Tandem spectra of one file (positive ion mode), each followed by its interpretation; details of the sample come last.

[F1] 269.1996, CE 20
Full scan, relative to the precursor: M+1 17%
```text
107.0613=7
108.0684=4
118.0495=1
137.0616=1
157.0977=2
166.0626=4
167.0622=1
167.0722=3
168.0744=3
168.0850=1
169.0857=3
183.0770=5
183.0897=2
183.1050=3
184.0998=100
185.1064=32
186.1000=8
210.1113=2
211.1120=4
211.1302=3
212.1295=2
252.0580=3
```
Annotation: Best structure, with high confidence: 6PPD, CC(C)CC(C)Nc1ccc(Nc2ccccc2)cc1 (C18H24N2, [M+H]+). Likely class: Organonitrogen compounds. Elutes at 0.6 min.
Chance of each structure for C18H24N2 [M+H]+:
- 6PPD, CC(C)CC(C)Nc1ccc(Nc2ccccc2)cc1 0.94
- none of these 0.06
Fragment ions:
- 107.0613: C6H7N2+
- 185.1064: C12H13N2+ (C6H12 lost)

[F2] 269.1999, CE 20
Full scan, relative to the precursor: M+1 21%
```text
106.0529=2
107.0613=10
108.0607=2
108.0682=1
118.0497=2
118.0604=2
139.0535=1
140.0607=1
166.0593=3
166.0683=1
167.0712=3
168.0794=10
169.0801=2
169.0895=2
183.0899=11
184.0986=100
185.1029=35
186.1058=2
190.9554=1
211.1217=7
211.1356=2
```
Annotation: Best structure, with high confidence: 6PPD, CC(C)CC(C)Nc1ccc(Nc2ccccc2)cc1 (C18H24N2, [M+H]+). Elutes at 0.6 min.
Chance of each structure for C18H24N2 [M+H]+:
- 6PPD, CC(C)CC(C)Nc1ccc(Nc2ccccc2)cc1 0.96
- none of these 0.04
Fragment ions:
- 107.0613: C6H7N2+
- 168.0794: C12H10N+
- 183.0899: C12H11N2+ (C6H14 lost)
- 211.1217: C14H15N2+ from *C(C)Nc1ccc(Nc2ccccc2)cc1

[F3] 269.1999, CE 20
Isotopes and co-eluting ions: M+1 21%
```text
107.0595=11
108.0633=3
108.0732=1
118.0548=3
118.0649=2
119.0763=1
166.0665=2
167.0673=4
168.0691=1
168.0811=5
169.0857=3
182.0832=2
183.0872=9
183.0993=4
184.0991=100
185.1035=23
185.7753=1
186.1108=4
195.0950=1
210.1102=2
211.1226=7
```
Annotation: Best structure, with high confidence: 6PPD, CC(C)CC(C)Nc1ccc(Nc2ccccc2)cc1 (C18H24N2, [M+H]+). Elutes at 0.6 min.
Chance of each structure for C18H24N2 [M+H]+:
- 6PPD, CC(C)CC(C)Nc1ccc(Nc2ccccc2)cc1 0.98
- none of these 0.02
Fragment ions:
- 107.0595: C6H7N2+
- 168.0811: C12H10N+
- 211.1226: C14H15N2+ from *C(C)Nc1ccc(Nc2ccccc2)cc1

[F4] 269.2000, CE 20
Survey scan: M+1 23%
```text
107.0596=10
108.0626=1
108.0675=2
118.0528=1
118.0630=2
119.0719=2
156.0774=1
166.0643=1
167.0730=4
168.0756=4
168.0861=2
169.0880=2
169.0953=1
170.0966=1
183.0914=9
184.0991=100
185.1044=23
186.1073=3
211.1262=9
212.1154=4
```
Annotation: Best structure, with high confidence: 6PPD, CC(C)CC(C)Nc1ccc(Nc2ccccc2)cc1 (C18H24N2, [M+H]+). Elutes at 0.6 min.
Chance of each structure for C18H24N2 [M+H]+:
- 6PPD, CC(C)CC(C)Nc1ccc(Nc2ccccc2)cc1 0.96
- none of these 0.04
Fragment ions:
- 107.0596: C6H7N2+
- 183.0914: C12H11N2+ (C6H14 lost)

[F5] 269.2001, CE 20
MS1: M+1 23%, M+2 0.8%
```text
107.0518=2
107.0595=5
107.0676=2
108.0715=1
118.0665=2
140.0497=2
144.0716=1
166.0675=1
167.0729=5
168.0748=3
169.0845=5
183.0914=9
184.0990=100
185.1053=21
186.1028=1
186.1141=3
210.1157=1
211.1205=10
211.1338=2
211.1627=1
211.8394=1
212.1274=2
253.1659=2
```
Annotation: Best structure, with high confidence: 6PPD, CC(C)CC(C)Nc1ccc(Nc2ccccc2)cc1 (C18H24N2, [M+H]+). Elutes at 0.6 min.
Chance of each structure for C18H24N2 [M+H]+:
- 6PPD, CC(C)CC(C)Nc1ccc(Nc2ccccc2)cc1 0.95
- none of these 0.05
Fragment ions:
- 107.0595: C6H7N2+
- 183.0914: C12H11N2+ (C6H14 lost)

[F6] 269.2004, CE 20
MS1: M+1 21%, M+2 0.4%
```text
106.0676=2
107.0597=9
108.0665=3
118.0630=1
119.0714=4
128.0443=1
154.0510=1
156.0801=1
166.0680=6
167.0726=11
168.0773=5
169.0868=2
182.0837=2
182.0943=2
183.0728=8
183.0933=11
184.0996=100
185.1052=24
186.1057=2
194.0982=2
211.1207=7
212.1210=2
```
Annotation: Best structure, with high confidence: 6PPD, CC(C)CC(C)Nc1ccc(Nc2ccccc2)cc1 (C18H24N2, [M+H]+). Likely class: Organonitrogen compounds. Elutes at 0.6 min.
Chance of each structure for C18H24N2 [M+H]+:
- 6PPD, CC(C)CC(C)Nc1ccc(Nc2ccccc2)cc1 0.95
- none of these 0.05
Fragment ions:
- 107.0597: C6H7N2+
- 183.0933: C12H11N2+ (C6H14 lost)
- 211.1207: C14H15N2+ from *C(C)Nc1ccc(Nc2ccccc2)cc1

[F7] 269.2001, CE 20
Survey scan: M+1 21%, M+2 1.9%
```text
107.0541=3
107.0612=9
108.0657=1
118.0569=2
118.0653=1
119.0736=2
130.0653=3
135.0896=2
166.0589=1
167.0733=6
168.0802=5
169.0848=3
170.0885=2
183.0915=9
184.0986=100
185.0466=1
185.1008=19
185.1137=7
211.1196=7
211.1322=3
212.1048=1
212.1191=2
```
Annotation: Best structure, with high confidence: 6PPD, CC(C)CC(C)Nc1ccc(Nc2ccccc2)cc1 (C18H24N2, [M+H]+). Elutes at 0.6 min.
Chance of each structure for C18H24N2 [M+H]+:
- 6PPD, CC(C)CC(C)Nc1ccc(Nc2ccccc2)cc1 0.95
- none of these 0.05
Fragment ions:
- 107.0612: C6H7N2+
- 168.0802: C12H10N+
- 183.0915: C12H11N2+ (C6H14 lost)

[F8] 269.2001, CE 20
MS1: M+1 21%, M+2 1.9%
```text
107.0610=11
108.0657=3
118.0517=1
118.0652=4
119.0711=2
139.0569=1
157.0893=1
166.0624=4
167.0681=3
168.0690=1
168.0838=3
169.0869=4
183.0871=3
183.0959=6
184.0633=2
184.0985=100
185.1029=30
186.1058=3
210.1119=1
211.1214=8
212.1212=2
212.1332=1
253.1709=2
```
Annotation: Best structure, with high confidence: 6PPD, CC(C)CC(C)Nc1ccc(Nc2ccccc2)cc1 (C18H24N2, [M+H]+). Elutes at 0.6 min.
Chance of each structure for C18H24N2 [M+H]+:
- 6PPD, CC(C)CC(C)Nc1ccc(Nc2ccccc2)cc1 0.95
- none of these 0.05
Fragment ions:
- 107.0610: C6H7N2+
- 211.1214: C14H15N2+ from *C(C)Nc1ccc(Nc2ccccc2)cc1

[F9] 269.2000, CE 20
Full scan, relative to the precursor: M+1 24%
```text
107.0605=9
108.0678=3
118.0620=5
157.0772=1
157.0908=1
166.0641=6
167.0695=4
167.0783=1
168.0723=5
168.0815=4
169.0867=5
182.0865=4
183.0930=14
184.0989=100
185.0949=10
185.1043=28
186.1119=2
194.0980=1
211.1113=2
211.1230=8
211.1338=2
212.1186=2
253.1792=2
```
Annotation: Best structure, with high confidence: 6PPD, CC(C)CC(C)Nc1ccc(Nc2ccccc2)cc1 (C18H24N2, [M+H]+). Likely class: Organonitrogen compounds. Elutes at 0.7 min.
Chance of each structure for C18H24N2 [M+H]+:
- 6PPD, CC(C)CC(C)Nc1ccc(Nc2ccccc2)cc1 0.95
- none of these 0.05
Fragment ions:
- 107.0605: C6H7N2+
- 168.0815: C12H10N+
- 183.0930: C12H11N2+ (C6H14 lost)
- 211.1230: C14H15N2+ from *C(C)Nc1ccc(Nc2ccccc2)cc1

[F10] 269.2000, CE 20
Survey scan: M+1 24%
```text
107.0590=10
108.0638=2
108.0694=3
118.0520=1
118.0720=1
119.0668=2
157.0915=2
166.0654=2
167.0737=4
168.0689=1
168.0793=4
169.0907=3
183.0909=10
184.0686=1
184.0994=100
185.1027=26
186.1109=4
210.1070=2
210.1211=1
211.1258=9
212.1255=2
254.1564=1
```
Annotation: Best structure, with high confidence: 6PPD, CC(C)CC(C)Nc1ccc(Nc2ccccc2)cc1 (C18H24N2, [M+H]+). Elutes at 0.7 min.
Chance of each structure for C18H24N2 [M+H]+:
- 6PPD, CC(C)CC(C)Nc1ccc(Nc2ccccc2)cc1 0.97
- none of these 0.03
Fragment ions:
- 107.0590: C6H7N2+
- 168.0793: C12H10N+
- 183.0909: C12H11N2+ (C6H14 lost)

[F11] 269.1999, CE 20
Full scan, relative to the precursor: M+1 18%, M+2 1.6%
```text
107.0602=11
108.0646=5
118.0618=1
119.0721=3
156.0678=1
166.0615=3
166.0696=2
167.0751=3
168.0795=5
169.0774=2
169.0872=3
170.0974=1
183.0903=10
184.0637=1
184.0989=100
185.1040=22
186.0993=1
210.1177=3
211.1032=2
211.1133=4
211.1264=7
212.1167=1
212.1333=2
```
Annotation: Best structure, with high confidence: 6PPD, CC(C)CC(C)Nc1ccc(Nc2ccccc2)cc1 (C18H24N2, [M+H]+). Elutes at 0.7 min.
Chance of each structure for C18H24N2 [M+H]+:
- 6PPD, CC(C)CC(C)Nc1ccc(Nc2ccccc2)cc1 0.95
- none of these 0.05
Fragment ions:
- 107.0602: C6H7N2+
- 168.0795: C12H10N+
- 183.0903: C12H11N2+ (C6H14 lost)

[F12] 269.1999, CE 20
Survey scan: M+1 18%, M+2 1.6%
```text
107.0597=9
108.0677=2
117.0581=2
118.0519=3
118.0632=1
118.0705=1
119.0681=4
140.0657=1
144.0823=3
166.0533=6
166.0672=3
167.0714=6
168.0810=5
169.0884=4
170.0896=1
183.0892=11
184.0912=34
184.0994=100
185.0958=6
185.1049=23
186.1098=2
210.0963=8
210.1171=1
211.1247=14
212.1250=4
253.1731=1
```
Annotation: Best structure, with high confidence: 6PPD, CC(C)CC(C)Nc1ccc(Nc2ccccc2)cc1 (C18H24N2, [M+H]+). Elutes at 0.7 min.
Chance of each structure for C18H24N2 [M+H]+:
- 6PPD, CC(C)CC(C)Nc1ccc(Nc2ccccc2)cc1 0.95
- none of these 0.05
Fragment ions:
- 107.0597: C6H7N2+
- 168.0810: C12H10N+
- 211.1247: C14H15N2+ from *C(C)Nc1ccc(Nc2ccccc2)cc1

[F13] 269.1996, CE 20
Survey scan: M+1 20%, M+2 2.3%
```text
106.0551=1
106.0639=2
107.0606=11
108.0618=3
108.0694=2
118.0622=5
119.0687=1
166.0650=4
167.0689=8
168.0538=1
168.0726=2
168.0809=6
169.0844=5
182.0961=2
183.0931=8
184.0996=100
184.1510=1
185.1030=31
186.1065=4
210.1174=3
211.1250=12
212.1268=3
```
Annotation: Best structure, with high confidence: 6PPD, CC(C)CC(C)Nc1ccc(Nc2ccccc2)cc1 (C18H24N2, [M+H]+). Likely class: Organonitrogen compounds. Elutes at 0.7 min.
Chance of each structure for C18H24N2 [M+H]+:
- 6PPD, CC(C)CC(C)Nc1ccc(Nc2ccccc2)cc1 0.95
- none of these 0.05
Fragment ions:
- 107.0606: C6H7N2+
- 168.0809: C12H10N+
- 183.0931: C12H11N2+ (C6H14 lost)
- 211.1250: C14H15N2+ from *C(C)Nc1ccc(Nc2ccccc2)cc1

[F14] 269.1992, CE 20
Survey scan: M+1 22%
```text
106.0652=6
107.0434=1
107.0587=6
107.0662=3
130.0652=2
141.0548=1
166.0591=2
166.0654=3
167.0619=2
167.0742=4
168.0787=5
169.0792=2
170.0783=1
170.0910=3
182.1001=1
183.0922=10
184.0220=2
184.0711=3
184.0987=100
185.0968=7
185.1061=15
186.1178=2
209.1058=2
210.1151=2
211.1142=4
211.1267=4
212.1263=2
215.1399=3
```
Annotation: Best structure, with high confidence: 6PPD, CC(C)CC(C)Nc1ccc(Nc2ccccc2)cc1 (C18H24N2, [M+H]+). Elutes at 0.7 min.
Chance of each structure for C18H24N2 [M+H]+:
- 6PPD, CC(C)CC(C)Nc1ccc(Nc2ccccc2)cc1 0.97
- none of these 0.03
Fragment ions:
- 106.0652: C7H8N+
- 107.0587: C6H7N2+
- 183.0922: C12H11N2+ (C6H14 lost)
- 185.1061: C12H13N2+ (C6H12 lost)

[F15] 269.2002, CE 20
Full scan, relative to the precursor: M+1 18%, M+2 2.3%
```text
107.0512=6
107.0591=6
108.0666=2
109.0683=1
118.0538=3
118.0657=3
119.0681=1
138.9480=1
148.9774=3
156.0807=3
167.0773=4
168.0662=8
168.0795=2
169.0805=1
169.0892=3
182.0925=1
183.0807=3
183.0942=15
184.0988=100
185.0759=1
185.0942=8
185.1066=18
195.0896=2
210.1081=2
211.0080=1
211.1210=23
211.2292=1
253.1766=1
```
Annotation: Best structure, with high confidence: 6PPD, CC(C)CC(C)Nc1ccc(Nc2ccccc2)cc1 (C18H24N2, [M+H]+). Likely class: Organonitrogen compounds. Elutes at 0.7 min.
Chance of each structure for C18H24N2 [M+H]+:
- 6PPD, CC(C)CC(C)Nc1ccc(Nc2ccccc2)cc1 0.92
- none of these 0.08
Fragment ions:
- 107.0591: C6H7N2+
- 185.1066: C12H13N2+ (C6H12 lost)
- 211.1210: C14H15N2+ from *C(C)Nc1ccc(Nc2ccccc2)cc1

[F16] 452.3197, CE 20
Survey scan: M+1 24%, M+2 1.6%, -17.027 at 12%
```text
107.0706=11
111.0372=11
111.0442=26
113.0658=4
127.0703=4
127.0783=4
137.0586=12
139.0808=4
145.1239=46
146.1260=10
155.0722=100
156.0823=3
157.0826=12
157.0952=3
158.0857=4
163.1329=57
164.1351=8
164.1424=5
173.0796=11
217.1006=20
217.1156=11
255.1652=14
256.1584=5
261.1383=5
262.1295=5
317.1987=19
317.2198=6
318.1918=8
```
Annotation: Ion formula C22H46NO8+; adduct and structure open. Elutes at 0.9 min.
Fragment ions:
- 107.0706: C4H11O3+
- 111.0442: C6H7O2+
- 137.0586: C8H9O2+
- 145.1239: C8H17O2+
- 163.1329: C8H19O3+
- 164.1424: C11H18N+
- 173.0796: C8H13O4+

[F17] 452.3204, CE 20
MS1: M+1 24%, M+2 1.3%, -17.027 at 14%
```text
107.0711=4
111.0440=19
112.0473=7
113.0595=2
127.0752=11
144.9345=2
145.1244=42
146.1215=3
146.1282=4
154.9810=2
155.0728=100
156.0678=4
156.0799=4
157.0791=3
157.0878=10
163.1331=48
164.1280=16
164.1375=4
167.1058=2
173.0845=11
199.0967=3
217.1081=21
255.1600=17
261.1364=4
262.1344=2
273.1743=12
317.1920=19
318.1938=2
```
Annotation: Ion formula C22H46NO8+; adduct and structure open. Elutes at 0.9 min.
Fragment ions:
- 107.0711: C4H11O3+
- 111.0440: C6H7O2+
- 127.0752: C7H11O2+
- 163.1331: C8H19O3+
- 164.1280: C7H18NO3+
- 217.1081: C10H17O5+

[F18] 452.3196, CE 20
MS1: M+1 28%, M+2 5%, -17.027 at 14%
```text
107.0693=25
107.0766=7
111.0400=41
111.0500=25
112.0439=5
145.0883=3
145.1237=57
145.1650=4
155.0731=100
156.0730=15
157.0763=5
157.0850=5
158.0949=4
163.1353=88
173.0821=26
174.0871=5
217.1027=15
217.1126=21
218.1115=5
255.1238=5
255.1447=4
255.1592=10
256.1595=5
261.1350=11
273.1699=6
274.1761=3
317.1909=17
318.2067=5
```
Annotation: Ion formula C22H46NO8+; adduct and structure open. Elutes at 1.0 min.
Fragment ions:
- 107.0693: C4H11O3+
- 145.1237: C8H17O2+
- 157.0850: C8H13O3+
- 173.0821: C8H13O4+

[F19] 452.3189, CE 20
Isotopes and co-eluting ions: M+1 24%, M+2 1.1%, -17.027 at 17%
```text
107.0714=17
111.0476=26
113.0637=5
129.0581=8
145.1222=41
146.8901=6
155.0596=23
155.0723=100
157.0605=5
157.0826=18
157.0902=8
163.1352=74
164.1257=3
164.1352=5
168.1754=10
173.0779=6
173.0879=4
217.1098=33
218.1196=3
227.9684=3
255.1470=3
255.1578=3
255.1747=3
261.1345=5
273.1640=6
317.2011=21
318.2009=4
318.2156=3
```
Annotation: Ion formula C22H46NO8+; adduct and structure open. Elutes at 1.0 min.
Fragment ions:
- 107.0714: C4H11O3+
- 145.1222: C8H17O2+
- 168.1754: C11H22N+

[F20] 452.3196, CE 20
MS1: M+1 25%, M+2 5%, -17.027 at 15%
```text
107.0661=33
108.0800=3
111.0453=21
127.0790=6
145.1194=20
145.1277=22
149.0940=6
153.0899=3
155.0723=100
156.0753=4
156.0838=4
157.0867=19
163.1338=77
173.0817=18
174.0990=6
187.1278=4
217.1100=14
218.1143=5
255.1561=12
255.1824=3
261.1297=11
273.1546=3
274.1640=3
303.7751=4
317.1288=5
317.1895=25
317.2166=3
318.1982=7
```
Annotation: Ion formula C22H46NO8+; adduct and structure open. Elutes at 1.0 min.
Fragment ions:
- 111.0453: C6H7O2+
- 157.0867: C8H13O3+
- 163.1338: C8H19O3+
- 173.0817: C8H13O4+

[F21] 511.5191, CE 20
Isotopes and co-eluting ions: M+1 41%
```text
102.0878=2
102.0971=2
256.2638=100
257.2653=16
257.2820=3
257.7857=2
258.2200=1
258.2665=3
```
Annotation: Ion formula C32H67N2O2+; adduct and structure open. This ion alone may not settle the call. Elutes at 2.4 min.
Fragment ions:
- 256.2638: C16H34NO+

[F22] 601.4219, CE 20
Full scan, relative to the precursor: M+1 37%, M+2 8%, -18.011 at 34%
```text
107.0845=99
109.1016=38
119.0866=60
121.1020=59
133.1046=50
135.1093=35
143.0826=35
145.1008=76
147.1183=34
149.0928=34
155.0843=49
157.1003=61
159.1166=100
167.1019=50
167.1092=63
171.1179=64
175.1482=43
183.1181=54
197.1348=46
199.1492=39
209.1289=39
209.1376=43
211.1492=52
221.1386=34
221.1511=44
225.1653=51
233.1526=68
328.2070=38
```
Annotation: Ion formula C40H57O4+; adduct and structure open. Elutes at 2.5 min.
Chance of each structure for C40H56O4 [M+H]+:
- 9'-cis-neoxanthin, CC(C=C=C1C(C)(C)CC(O)CC1(C)O)=CC=CC(C)=CC=CC=C(C)C=CC=C(C)C=CC12OC1(C)CC(O)CC2(C)C 0.10
- Nostoxanthin, CC(C=CC=C(C)C=CC1=C(C)CC(O)C(O)C1(C)C)=CC=CC=C(C)C=CC=C(C)C=CC1=C(C)CC(O)C(O)C1(C)C 0.06
- none of these 0.84
Fragment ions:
- 107.0845: C8H11+
- 109.1016: C8H13+
- 119.0866: C9H11+
- 121.1020: C9H13+
- 145.1008: C11H13+
- 147.1183: C11H15+
- 155.0843: C12H11+
- 157.1003: C12H13+
- 159.1166: C12H15+
- 171.1179: C13H15+
- 175.1482: C13H19+
- 183.1181: C14H15+
- 199.1492: C15H19+
- 211.1492: C16H19+
- 225.1653: C17H21+
- 233.1526: C15H21O2+

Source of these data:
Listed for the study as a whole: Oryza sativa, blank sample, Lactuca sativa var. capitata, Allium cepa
Mass spectrometer: Waters Xevo G2 Q-Tof
Sample: cultivar: Fresh red; organism: Allium cepa; tissue: leaf, stem; growth med: soil (promix and vermiculite)
Title: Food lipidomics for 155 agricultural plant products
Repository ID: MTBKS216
